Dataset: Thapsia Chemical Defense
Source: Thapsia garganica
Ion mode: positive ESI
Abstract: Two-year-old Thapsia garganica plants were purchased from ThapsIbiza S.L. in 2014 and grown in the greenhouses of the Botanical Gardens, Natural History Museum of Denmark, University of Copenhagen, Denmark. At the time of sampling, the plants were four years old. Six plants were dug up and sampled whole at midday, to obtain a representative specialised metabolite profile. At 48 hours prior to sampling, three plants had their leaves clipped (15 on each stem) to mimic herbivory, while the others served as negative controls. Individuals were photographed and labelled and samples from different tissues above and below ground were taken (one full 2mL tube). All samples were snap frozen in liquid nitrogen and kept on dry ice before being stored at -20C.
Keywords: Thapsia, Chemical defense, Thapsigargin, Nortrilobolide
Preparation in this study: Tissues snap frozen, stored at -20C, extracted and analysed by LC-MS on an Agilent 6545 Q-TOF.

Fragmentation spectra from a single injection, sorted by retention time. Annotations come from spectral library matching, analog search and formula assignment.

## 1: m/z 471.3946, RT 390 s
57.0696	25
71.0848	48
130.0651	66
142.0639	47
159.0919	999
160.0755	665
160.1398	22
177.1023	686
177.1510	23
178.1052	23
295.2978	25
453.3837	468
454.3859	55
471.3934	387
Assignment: Level 3: C30H50N2O2 | [M+H]+ | N-arachinoyl-5-hydroxytryptamide or isomer | C(CCCCCCCCC)CCCCCCCCCC(=O)NCCc1c[nH]c2ccc(O)cc12 Chain isomers are possible.
Peak assignments: 57.0696 = C4H9+; 71.0848 = C5H11+; 130.0651 = C9H8N+; 142.0639 = C10H8N+; 159.0919 = C10H11N2+; 160.0755 = C10H10NO+; 177.1023 = C10H13N2O+; 295.2978 = C20H39O+; 453.3837 = C30H49N2O+ (H2O lost); 471.3934 = C30H51N2O2+ (precursor)

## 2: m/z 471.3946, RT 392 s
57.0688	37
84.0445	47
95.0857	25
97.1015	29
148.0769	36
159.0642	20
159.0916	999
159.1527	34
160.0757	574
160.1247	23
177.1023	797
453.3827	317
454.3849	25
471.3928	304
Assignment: [M+H]+ of C30H50N2O2. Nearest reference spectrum N-arachinoyl-5-hydroxytryptamide, CCCCCCCCCCCCCCCCCCCC(=O)NCCc1c[nH]c2ccc(O)cc12; the fit is partial, so an isomer is as likely. Branching and double-bond position are not determined by this spectrum.
Peak assignments: 57.0688 = C4H9+; 84.0445 = C4H6NO+; 95.0857 = C7H11+; 97.1015 = C7H13+; 159.0916 = C10H11N2+; 160.0757 = C10H10NO+; 177.1023 = C10H13N2O+; 453.3827 = C30H49N2O+ (H2O lost); 471.3928 = C30H51N2O2+ (precursor)

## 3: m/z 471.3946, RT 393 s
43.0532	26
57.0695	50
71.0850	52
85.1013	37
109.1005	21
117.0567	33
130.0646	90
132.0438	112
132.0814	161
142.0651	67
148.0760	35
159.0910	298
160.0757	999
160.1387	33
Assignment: Composition C30H51N2O2+; not identified further. Class: Indoles and derivatives.
Peak assignments: 57.0695 = C4H9+; 71.0850 = C5H11+; 130.0646 = C9H8N+; 132.0438 = C8H6NO+; 132.0814 = C9H10N+; 142.0651 = C10H8N+; 159.0910 = C10H11N2+; 160.0757 = C10H10NO+

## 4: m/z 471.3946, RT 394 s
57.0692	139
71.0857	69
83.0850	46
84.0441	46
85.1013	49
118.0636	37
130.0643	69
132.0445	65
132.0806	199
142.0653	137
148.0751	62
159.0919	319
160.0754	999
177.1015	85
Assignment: Formula C30H50N2O2, ion [M+H]+. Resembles N-arachinoyl-5-hydroxytryptamide (C(CCCCCCCCCCCCCCCCC)CC(=O)NCCc1c[nH]c2ccc(O)cc12) but not peak for peak; possibly an isomer. The spectrum does not place double bonds or branches.
Peak assignments: 57.0692 = C4H9+; 71.0857 = C5H11+; 84.0441 = C4H6NO+; 85.1013 = C6H13+; 130.0643 = C9H8N+; 132.0445 = C8H6NO+; 132.0806 = C9H10N+; 142.0653 = C10H8N+; 148.0751 = C9H10NO+; 159.0919 = C10H11N2+; 160.0754 = C10H10NO+; 177.1015 = C10H13N2O+

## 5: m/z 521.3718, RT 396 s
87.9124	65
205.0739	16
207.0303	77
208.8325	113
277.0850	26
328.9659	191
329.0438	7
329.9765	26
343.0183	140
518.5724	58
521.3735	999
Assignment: Not annotated.

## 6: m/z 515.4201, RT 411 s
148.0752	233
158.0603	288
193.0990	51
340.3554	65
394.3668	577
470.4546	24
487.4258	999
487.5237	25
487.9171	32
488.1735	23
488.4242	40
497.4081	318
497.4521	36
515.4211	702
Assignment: Likely formula C32H54N2O3 ([M+H]+, ion C32H55N2O3+).
Peak assignments: 148.0752 = C9H10NO+; 158.0603 = C10H8NO+; 340.3554 = C22H46NO+; 394.3668 = C25H48NO2+; 487.4258 = C31H55N2O2+ (CO lost); 497.4081 = C32H53N2O2+ (H2O lost); 515.4211 = C32H55N2O3+ (precursor)
Chance of each structure for C32H54N2O3 [M+H]+: CCCCCCCCCCCCCCCCCCCCCC(=O)NCCc1c[nH]c2ccc(O)c(O)c12 (in silico): 15%; CCCCCCCCCCCCCCCCCCCCCC(=O)NCCc1c[nH]c2cc(O)c(O)cc12 (in silico): 5%; something else: 80%

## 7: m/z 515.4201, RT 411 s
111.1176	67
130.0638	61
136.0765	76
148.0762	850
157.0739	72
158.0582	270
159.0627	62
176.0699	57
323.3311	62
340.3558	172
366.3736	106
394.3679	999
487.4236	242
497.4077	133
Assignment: Likely formula C32H54N2O3 ([M+H]+, ion C32H55N2O3+).
Peak assignments: 111.1176 = C8H15+; 130.0638 = C9H8N+; 136.0765 = C8H10NO+; 148.0762 = C9H10NO+; 176.0699 = C10H10NO2+; 323.3311 = C22H43O+; 340.3558 = C22H46NO+; 366.3736 = C24H48NO+; 394.3679 = C25H48NO2+; 487.4236 = C31H55N2O2+ (CO lost); 497.4077 = C32H53N2O2+ (H2O lost)

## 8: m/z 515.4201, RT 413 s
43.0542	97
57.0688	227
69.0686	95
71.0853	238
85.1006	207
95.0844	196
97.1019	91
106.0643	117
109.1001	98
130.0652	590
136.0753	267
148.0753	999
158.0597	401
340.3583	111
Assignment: Likely formula C32H54N2O3 ([M+H]+, ion C32H55N2O3+).
Peak assignments: 43.0542 = C3H7+; 57.0688 = C4H9+; 71.0853 = C5H11+; 85.1006 = C6H13+; 95.0844 = C7H11+; 97.1019 = C7H13+; 106.0643 = C7H8N+; 109.1001 = C8H13+; 130.0652 = C9H8N+; 136.0753 = C8H10NO+; 148.0753 = C9H10NO+; 158.0597 = C10H8NO+; 340.3583 = C22H46NO+

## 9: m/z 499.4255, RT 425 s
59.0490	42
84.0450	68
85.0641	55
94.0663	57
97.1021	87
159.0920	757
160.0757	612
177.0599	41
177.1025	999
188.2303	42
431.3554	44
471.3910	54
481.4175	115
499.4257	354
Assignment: Composition C32H55N2O2+; not identified further.
Peak assignments: 59.0490 = C3H7O+; 84.0450 = C4H6NO+; 85.0641 = C5H9O+; 97.1021 = C7H13+; 159.0920 = C10H11N2+; 160.0757 = C10H10NO+; 177.1025 = C10H13N2O+; 471.3910 = C30H51N2O2+ (C2H4 lost); 481.4175 = C32H53N2O+ (H2O lost); 499.4257 = C32H55N2O2+ (precursor)

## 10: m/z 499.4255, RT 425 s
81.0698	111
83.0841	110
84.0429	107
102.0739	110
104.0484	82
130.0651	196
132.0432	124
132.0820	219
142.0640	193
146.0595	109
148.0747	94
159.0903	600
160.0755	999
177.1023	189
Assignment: Likely formula C32H54N2O2 ([M+H]+, ion C32H55N2O2+). Class: Indoles and derivatives.
Peak assignments: 81.0698 = C6H9+; 104.0484 = C7H6N+; 130.0651 = C9H8N+; 132.0432 = C8H6NO+; 142.0640 = C10H8N+; 146.0595 = C9H8NO+; 148.0747 = C9H10NO+; 160.0755 = C10H10NO+; 177.1023 = C10H13N2O+
Chance of each structure for C32H54N2O2 [M+H]+: N-behenoyl-5-hydroxytryptamide, CCCCCCCCCCCCCCCCCCCCCC(=O)NCCc1c[nH]c2ccc(O)cc12: 20%; N-[2-(1-hydroxyindol-3-yl)ethyl]docosanamide, CCCCCCCCCCCCCCCCCCCCCC(=O)NCCc1cn(O)c2ccccc12: 7%; something else: 73%

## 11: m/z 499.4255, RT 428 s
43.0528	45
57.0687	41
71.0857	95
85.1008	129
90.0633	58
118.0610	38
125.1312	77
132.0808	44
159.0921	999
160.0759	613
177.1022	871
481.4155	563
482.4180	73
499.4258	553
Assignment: Level 3: C32H54N2O2 | [M+H]+ | N-behenoyl-5-hydroxytryptamide or isomer | CCCCCCCCCCCCCCCCCCCCCC(=O)NCCc1c[nH]c2ccc(O)cc12 Chain, branch and double-bond positions are not determined. Compound class: Indoles and derivatives.
Peak assignments: 57.0687 = C4H9+; 71.0857 = C5H11+; 85.1008 = C6H13+; 132.0808 = C9H10N+; 159.0921 = C10H11N2+; 160.0759 = C10H10NO+; 177.1022 = C10H13N2O+; 481.4155 = C32H53N2O+ (H2O lost); 499.4258 = C32H55N2O2+ (precursor)

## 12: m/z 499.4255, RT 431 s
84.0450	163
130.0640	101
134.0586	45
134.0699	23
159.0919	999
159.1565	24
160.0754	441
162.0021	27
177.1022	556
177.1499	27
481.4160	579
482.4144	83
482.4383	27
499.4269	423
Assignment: Tentative: N-behenoyl-5-hydroxytryptamide (C32H54N2O2, [M+H]+), CCCCCCCCCCCCCCCCCCCCCC(=O)NCCc1c[nH]c2ccc(O)cc12, or a close isomer. Chain isomers are possible. Class: Organoheterocyclic compounds > Indoles and derivatives.
Peak assignments: 84.0450 = C4H6NO+; 130.0640 = C9H8N+; 159.0919 = C10H11N2+; 160.0754 = C10H10NO+; 177.1022 = C10H13N2O+; 481.4160 = C32H53N2O+ (H2O lost); 499.4269 = C32H55N2O2+ (precursor)

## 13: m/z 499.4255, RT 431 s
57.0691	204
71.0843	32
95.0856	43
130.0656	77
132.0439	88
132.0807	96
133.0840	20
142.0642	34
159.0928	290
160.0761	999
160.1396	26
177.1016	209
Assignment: Composition C32H55N2O2+; not identified further. Class: Indoles and derivatives.
Peak assignments: 57.0691 = C4H9+; 95.0856 = C7H11+; 130.0656 = C9H8N+; 132.0439 = C8H6NO+; 132.0807 = C9H10N+; 160.0761 = C10H10NO+; 177.1016 = C10H13N2O+

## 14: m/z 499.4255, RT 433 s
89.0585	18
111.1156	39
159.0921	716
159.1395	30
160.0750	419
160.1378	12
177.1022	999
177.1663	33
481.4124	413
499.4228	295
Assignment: Composition C32H55N2O2+; not identified further. Class: Indoles and derivatives.
Peak assignments: 159.0921 = C10H11N2+; 160.0750 = C10H10NO+; 177.1022 = C10H13N2O+; 481.4124 = C32H53N2O+ (H2O lost); 499.4228 = C32H55N2O2+ (precursor)

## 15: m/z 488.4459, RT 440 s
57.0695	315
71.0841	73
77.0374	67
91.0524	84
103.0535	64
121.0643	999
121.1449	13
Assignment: Composition C32H58NO2+; not identified further.
Peak assignments: 57.0695 = C4H9+; 77.0374 = C6H5+; 103.0535 = C8H7+; 121.0643 = C8H9O+

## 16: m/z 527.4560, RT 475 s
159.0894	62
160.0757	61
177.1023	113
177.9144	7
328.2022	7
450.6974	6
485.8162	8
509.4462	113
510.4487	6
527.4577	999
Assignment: Likely formula C34H58N2O2 ([M+H]+, ion C34H59N2O2+). Class: Indoles and derivatives.
Peak assignments: 160.0757 = C10H10NO+; 177.1023 = C10H13N2O+; 509.4462 = C34H57N2O+ (H2O lost); 527.4577 = C34H59N2O2+ (precursor)
Chance of each structure for C34H58N2O2 [M+H]+: N-lignoceroyl-5-hydroxytryptamide, CCCCCCCCCCCCCCCCCCCCCCCC(=O)NCCc1c[nH]c2ccc(O)cc12: 22%; something else: 78%

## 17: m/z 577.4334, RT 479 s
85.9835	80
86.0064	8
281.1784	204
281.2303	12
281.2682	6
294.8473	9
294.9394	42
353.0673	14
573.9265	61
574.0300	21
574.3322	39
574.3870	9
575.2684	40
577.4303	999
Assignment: Unassigned.

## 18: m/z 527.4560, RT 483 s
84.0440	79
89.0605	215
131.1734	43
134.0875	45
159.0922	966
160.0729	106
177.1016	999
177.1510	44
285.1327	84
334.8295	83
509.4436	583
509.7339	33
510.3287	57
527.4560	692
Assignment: Likely formula C34H58N2O2 ([M+H]+, ion C34H59N2O2+). Class: Indoles and derivatives.
Peak assignments: 84.0440 = C4H6NO+; 159.0922 = C10H11N2+; 177.1016 = C10H13N2O+; 509.4436 = C34H57N2O+ (H2O lost); 527.4560 = C34H59N2O2+ (precursor)
Chance of each structure for C34H58N2O2 [M+H]+: N-lignoceroyl-5-hydroxytryptamide, CCCCCCCCCCCCCCCCCCCCCCCC(=O)NCCc1c[nH]c2ccc(O)cc12: 22%; something else: 78%

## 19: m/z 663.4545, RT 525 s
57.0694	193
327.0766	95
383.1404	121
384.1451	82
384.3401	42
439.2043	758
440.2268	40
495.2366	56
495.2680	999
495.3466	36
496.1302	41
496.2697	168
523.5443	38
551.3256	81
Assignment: Not annotated.

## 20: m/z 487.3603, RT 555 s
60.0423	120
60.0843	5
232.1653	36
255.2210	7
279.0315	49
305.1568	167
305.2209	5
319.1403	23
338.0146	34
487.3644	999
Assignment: Not annotated.
